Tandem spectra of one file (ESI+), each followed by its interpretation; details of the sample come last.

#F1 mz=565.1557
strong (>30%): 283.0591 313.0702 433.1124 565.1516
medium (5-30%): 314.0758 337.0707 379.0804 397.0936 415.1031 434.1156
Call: Ion formula C26H29O14+; adduct and structure open. Likely class: Flavonoids. Observed at 2.2 min.

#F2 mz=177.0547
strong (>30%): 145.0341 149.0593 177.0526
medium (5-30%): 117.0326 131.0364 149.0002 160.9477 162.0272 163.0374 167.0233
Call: Ion formula C10H9O3+; adduct and structure open. May be an in-source fragment. Observed at 1.4 min.

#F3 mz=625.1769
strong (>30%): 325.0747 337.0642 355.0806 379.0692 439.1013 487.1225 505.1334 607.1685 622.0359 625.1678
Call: Ion formula C28H33O16+; adduct and structure open. Observed at 2.0 min.

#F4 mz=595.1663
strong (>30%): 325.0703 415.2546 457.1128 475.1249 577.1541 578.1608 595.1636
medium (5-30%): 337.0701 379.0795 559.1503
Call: Ion formula C27H31O15+; adduct and structure open. Observed at 1.8 min.

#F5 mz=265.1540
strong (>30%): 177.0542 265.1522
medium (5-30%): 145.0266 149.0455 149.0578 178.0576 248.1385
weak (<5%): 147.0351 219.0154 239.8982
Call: Feruloylputrescine, COc1cc(C=CC(=O)NCCCCN)ccc1O; C14H20N2O3, [M+H]+. No standard was run. Likely class: Cinnamic acids and derivatives. Observed at 1.5 min.
Chance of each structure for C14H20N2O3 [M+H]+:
- Feruloylputrescine, COc1cc(C=CC(=O)NCCCCN)ccc1O, p=0.95
- something else, p=0.05

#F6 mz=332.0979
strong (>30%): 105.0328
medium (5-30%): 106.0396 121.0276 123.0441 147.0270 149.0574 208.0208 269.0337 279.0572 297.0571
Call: Likely formula C13H14O9 ([M+NH4]+, ion C13H18NO9+). Observed at 1.2 min.
Chance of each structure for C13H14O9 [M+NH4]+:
- 2-benzoyloxy-3,4,5-trihydroxyhexanedioic acid, O=C(OC(C(=O)O)C(O)C(O)C(O)C(=O)O)c1ccccc1, p=0.50
- O=C(OC(C(O)C(=O)O)C(O)C(O)C(=O)O)c1ccccc1 (in silico), p=0.04
- something else, p=0.46

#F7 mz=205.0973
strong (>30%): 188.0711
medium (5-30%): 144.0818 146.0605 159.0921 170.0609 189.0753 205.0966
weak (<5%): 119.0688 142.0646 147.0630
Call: Neutral formula C11H12N2O2 ([M+H]+); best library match Tryptophan, SMILES NC(Cc1c[nH]c2ccccc12)C(=O)O. The spectrum does not separate it from O=C(O)CNCc1c[nH]c2ccccc12. Observed at 1.3 min.

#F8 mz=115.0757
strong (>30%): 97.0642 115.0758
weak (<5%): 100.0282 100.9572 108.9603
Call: Likely formula C6H10O2 ([M+H]+, ion C6H11O2+). Observed at 1.5 min.
Chance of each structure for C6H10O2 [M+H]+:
- Hexane-2,5-dione, CC(=O)CCC(C)=O, p=0.06
- Gamma-Caprolactone, CCC1CCC(=O)O1, p=0.04
- 5-Hexanolide, CC1CCCC(=O)O1, p=0.04
- something else, p=0.86

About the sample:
Source: Citrus sinensis
Instrument: maXis 4G
Study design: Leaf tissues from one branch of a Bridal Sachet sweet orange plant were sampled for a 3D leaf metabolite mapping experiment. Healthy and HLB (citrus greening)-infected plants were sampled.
Material: leaf
Extract: ethanol (100%)
Study: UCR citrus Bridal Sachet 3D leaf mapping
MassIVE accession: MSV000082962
